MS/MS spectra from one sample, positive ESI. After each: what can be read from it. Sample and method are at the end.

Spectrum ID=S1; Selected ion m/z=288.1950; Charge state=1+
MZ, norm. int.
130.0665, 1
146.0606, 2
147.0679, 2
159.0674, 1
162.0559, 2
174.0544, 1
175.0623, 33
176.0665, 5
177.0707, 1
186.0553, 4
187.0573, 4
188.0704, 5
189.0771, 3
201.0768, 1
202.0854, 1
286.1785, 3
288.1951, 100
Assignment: Ion formula C18H26NO2+; adduct and structure open. Likely class: Quinolines and derivatives. Estimated probability 1.00. tR 423 s.
Peak formulas, by exact mass: 146.0606 C9H8NO+; 175.0623 C10H9NO2+•; 188.0704 C11H10NO2+; 288.1951 C18H26NO2+ (precursor)

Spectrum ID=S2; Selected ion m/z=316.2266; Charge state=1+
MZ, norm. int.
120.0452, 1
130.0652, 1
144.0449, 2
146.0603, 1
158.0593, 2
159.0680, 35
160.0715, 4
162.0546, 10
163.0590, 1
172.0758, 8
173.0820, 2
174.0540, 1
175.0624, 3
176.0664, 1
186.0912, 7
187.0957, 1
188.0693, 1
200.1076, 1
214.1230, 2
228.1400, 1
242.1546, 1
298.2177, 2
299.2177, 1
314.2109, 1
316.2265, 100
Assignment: Ion formula C20H30NO2+; adduct and structure open. Estimated probability 1.00. tR 426 s.
Peak formulas, by exact mass: 144.0449 C9H6NO+; 158.0593 C10H8NO+; 159.0680 C10H9NO+•; 162.0546 C9H8NO2+; 172.0758 C11H10NO+; 186.0912 C12H12NO+; 214.1230 C14H16NO+; 298.2177 C20H28NO+; 316.2265 C20H30NO2+ (precursor)

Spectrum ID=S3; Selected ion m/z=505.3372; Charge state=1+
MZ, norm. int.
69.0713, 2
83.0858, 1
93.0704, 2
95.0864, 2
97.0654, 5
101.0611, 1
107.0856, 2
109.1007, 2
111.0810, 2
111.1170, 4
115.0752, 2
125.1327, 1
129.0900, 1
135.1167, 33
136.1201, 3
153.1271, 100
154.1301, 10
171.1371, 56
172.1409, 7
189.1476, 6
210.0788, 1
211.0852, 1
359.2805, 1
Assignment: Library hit: Rha-C10-C10; C26H48O9; [M+H]+; C(CCCCCCC)(CC(=O)OC(CCCCCCC)CC(=O)O)OC1OC(C)C(O)C(O)C1O. A positional isomer or stereoisomer could give the same spectrum. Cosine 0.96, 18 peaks. tR 438 s.
Peak formulas, by exact mass: 83.0858 C6H11+; 93.0704 C7H9+; 95.0864 C7H11+; 97.0654 C6H9O+; 107.0856 C8H11+; 109.1007 C8H13+; 111.0810 C7H11O+; 111.1170 C8H15+; 115.0752 C6H11O2+; 125.1327 C9H17+; 135.1167 C10H15+; 153.1271 C10H17O+; 171.1371 C10H19O2+; 189.1476 C10H21O3+; 359.2805 C20H39O5+

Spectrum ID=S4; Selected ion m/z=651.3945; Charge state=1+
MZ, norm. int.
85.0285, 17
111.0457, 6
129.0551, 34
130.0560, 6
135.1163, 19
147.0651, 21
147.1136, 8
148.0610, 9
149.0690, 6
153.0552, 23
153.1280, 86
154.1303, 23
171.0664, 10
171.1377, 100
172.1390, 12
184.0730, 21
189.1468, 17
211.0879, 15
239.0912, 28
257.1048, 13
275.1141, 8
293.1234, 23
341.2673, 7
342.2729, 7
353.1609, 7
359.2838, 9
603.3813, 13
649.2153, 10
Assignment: Likely formula C32H58O13 ([M+H]+, ion C32H59O13+). Estimated probability 0.96. tR 438 s.
Candidates for C32H58O13 [M+H]+, with the chance of each: Rha-Rha-C10-C10, CCCCCCCC(CC(=O)O)OC(=O)CC(CCCCCCC)OC1OC(C)C(O)C(O)C1OC1OC(C)C(O)C(O)C1O: 0.49; CCCCCCCC(CC(=O)O)OC(=O)CC(CCCCCCC)OC1OC(C)C(O)C(OC2OC(C)C(O)C(O)C2O)C1O: 0.08; not listed: 0.43
Peak formulas, by exact mass: 85.0285 C4H5O2+; 129.0551 C6H9O3+; 135.1163 C10H15+; 147.0651 C6H11O4+; 153.0552 C8H9O3+; 153.1280 C10H17O+; 171.1377 C10H19O2+; 184.0730 C9H12O4+•; 239.0912 C12H15O5+; 293.1234 C12H21O8+; 341.2673 C20H37O4+; 353.1609 C18H25O7+

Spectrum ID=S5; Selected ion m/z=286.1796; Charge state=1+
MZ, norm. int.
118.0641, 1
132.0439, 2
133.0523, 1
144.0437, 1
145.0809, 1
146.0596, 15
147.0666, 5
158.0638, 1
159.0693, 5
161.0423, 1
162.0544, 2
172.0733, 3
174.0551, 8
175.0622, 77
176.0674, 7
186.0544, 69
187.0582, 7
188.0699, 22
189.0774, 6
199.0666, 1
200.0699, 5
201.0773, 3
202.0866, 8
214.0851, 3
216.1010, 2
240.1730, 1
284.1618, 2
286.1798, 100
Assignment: Likely formula C18H23NO2 ([M+H]+, ion C18H24NO2+). Estimated probability 0.96. tR 441 s.
Candidates for C18H23NO2 [M+H]+, with the chance of each: 1-hydroxy-2-(non-1-en-1-yl)quinolin-4-one, CCCCCCCC=Cc1cc(=O)c2ccccc2n1O: 0.30; CCCCCCCC=Cc1[nH]c2ccccc2c(=O)c1O (in silico): 0.12; not listed: 0.58
Peak formulas, by exact mass: 146.0596 C9H8NO+; 174.0551 C10H8NO2+; 175.0622 C10H9NO2+•; 186.0544 C11H8NO2+; 188.0699 C11H10NO2+; 200.0699 C12H10NO2+; 202.0866 C12H12NO2+; 214.0851 C13H12NO2+; 286.1798 C18H24NO2+ (precursor)

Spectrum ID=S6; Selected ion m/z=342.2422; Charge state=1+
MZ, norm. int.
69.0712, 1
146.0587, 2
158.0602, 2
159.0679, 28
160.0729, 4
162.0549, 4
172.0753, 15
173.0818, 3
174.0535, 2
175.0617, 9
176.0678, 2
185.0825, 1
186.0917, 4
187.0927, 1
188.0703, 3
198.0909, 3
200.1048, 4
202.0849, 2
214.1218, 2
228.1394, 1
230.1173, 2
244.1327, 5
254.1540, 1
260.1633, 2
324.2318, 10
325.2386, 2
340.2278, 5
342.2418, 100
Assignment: Level 3: related to the [M+H]+ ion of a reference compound, CCCCCC=CCc1c(C)c(O)c2ccccc2[n+]1[O-], with +C4H8 (+56.0626 Da). So [M+H]+ of C22H31NO2. The scaffold is a hypothesis. tR 442 s.
Peak formulas, by exact mass: 158.0602 C10H8NO+; 159.0679 C10H9NO+•; 162.0549 C9H8NO2+; 172.0753 C11H10NO+; 175.0617 C10H9NO2+•; 186.0917 C12H12NO+; 188.0703 C11H10NO2+; 198.0909 C13H12NO+; 202.0849 C12H12NO2+; 214.1218 C14H16NO+; 228.1394 C15H18NO+; 230.1173 C14H16NO2+; 244.1327 C15H18NO2+; 254.1540 C17H20NO+; 324.2318 C22H30NO+; 342.2418 C22H32NO2+ (precursor)

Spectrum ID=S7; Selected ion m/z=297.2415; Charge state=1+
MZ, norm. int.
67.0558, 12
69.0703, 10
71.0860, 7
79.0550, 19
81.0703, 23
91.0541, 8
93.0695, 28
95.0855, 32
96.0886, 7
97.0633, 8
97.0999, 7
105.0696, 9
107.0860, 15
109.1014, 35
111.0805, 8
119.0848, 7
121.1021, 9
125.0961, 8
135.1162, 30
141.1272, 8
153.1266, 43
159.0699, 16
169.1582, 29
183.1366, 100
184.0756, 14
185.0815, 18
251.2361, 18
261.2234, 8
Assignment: Ion formula C18H33O3+; adduct and structure open. Estimated probability 0.96. tR 443 s.
Peak formulas, by exact mass: 69.0703 C5H9+; 71.0860 C5H11+; 79.0550 C6H7+; 81.0703 C6H9+; 91.0541 C7H7+; 93.0695 C7H9+; 95.0855 C7H11+; 105.0696 C8H9+; 107.0860 C8H11+; 109.1014 C8H13+; 111.0805 C7H11O+; 119.0848 C9H11+; 125.0961 C8H13O+; 135.1162 C10H15+; 141.1272 C9H17O+; 153.1266 C10H17O+; 169.1582 C11H21O+; 183.1366 C11H19O2+; 251.2361 C17H31O+

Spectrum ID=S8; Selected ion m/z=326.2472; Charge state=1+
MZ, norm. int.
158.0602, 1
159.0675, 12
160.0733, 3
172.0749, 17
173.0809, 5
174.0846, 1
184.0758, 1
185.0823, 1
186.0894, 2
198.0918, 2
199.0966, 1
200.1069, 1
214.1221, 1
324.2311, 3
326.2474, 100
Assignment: Likely formula C22H31NO ([M+H]+, ion C22H32NO+). Likely class: Quinolines and derivatives. Estimated probability 0.97. tR 447 s.
Candidates for C22H31NO [M+H]+, with the chance of each: 2-[(E)-tridec-4-enyl]-1H-quinolin-4-one, CCCCCCCCC=CCCCc1cc(=O)c2ccccc2[nH]1: 0.30; not listed: 0.70
Peak formulas, by exact mass: 159.0675 C10H9NO+•; 172.0749 C11H10NO+; 184.0758 C12H10NO+; 198.0918 C13H12NO+; 200.1069 C13H14NO+; 326.2474 C22H32NO+ (precursor)

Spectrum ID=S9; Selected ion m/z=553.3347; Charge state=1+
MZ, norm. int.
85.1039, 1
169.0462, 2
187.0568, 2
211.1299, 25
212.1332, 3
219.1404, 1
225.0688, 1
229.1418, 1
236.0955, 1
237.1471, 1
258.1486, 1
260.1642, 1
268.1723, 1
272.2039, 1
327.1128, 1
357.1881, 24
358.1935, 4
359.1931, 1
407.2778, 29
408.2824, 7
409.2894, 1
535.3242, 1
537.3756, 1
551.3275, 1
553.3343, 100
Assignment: Likely formula C28H50O9 ([M+Na]+, ion C28H50NaO9+). Estimated probability 0.99. tR 462 s.
Candidates for C28H50O9 [M+Na]+, with the chance of each: CCCCCCC=CCC(CC(=O)OC(CCCCCCC)CC(=O)O)OC1OC(C)C(O)C(O)C1O: 0.12; CCCCCCCC=CC(CC(=O)O)OC(=O)CC(CCCCCCC)OC1OC(C)C(O)C(O)C1O (in silico): 0.11; not listed: 0.77
Peak formulas, by exact mass: 169.0462 C6H10NaO4+; 187.0568 C6H12NaO5+; 211.1299 C10H20NaO3+

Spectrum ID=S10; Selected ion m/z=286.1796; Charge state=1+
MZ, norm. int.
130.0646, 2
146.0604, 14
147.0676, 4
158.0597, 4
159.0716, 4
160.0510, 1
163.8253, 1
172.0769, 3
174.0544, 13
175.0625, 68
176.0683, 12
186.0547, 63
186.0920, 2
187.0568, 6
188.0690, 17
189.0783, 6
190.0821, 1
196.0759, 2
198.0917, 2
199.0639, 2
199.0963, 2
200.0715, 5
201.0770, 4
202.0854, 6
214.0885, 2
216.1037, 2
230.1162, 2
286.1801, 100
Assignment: Likely formula C18H23NO2 ([M+H]+, ion C18H24NO2+). Estimated probability 0.95. tR 491 s.
Candidates for C18H23NO2 [M+H]+, with the chance of each: 1-hydroxy-2-(non-1-en-1-yl)quinolin-4-one, CCCCCCCC=Cc1cc(=O)c2ccccc2n1O: 0.30; CCCCCCCC=Cc1[nH]c2ccccc2c(=O)c1O (in silico): 0.12; not listed: 0.58
Peak formulas, by exact mass: 146.0604 C9H8NO+; 158.0597 C10H8NO+; 174.0544 C10H8NO2+; 175.0625 C10H9NO2+•; 186.0547 C11H8NO2+; 200.0715 C12H10NO2+; 202.0854 C12H12NO2+; 286.1801 C18H24NO2+ (precursor)

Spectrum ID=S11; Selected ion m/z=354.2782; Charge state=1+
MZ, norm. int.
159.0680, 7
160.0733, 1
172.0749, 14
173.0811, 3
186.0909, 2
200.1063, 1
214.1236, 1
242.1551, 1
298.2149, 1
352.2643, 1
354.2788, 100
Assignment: Likely formula C24H35NO ([M+H]+, ion C24H36NO+). Estimated probability 0.99. tR 499 s.
Candidates for C24H35NO [M+H]+, with the chance of each: CCCCCCCCC=CCCCCCc1cc(=O)c2ccccc2[nH]1 (in silico): 0.12; not listed: 0.88
Peak formulas, by exact mass: 159.0680 C10H9NO+•; 172.0749 C11H10NO+; 186.0909 C12H12NO+; 200.1063 C13H14NO+; 214.1236 C14H16NO+; 242.1551 C16H20NO+; 354.2788 C24H36NO+ (precursor)

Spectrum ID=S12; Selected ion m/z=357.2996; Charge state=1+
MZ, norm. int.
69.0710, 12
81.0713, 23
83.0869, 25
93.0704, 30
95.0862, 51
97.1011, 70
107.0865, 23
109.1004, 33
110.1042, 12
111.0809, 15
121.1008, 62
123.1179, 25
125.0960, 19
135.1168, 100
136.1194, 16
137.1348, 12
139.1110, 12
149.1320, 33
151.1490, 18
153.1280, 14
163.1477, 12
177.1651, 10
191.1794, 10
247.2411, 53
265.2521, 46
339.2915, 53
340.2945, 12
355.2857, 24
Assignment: [M+H]+ of MG 18:1, C21H40O4; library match, given at the level the spectrum supports. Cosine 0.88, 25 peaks. tR 506 s.
Peak formulas, by exact mass: 93.0704 C7H9+; 95.0862 C7H11+; 97.1011 C7H13+; 109.1004 C8H13+; 111.0809 C7H11O+; 121.1008 C9H13+; 125.0960 C8H13O+; 135.1168 C10H15+; 139.1110 C9H15O+; 149.1320 C11H17+; 153.1280 C10H17O+; 163.1477 C12H19+; 191.1794 C14H23+; 247.2411 C18H31+; 265.2521 C18H33O+

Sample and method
Source: Pseudomonas aeruginosa
MS platform: impact
Preparation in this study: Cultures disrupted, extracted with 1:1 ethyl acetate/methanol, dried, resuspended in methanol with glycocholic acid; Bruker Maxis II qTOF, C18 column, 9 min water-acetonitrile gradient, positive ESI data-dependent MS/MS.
Strain: PAO1
Porcine gastric mucin % w/v: 0.5
Time: 72 h
Medium: Romling artificial sputum medium
Setting: static 24-well plate, 37 C
Project: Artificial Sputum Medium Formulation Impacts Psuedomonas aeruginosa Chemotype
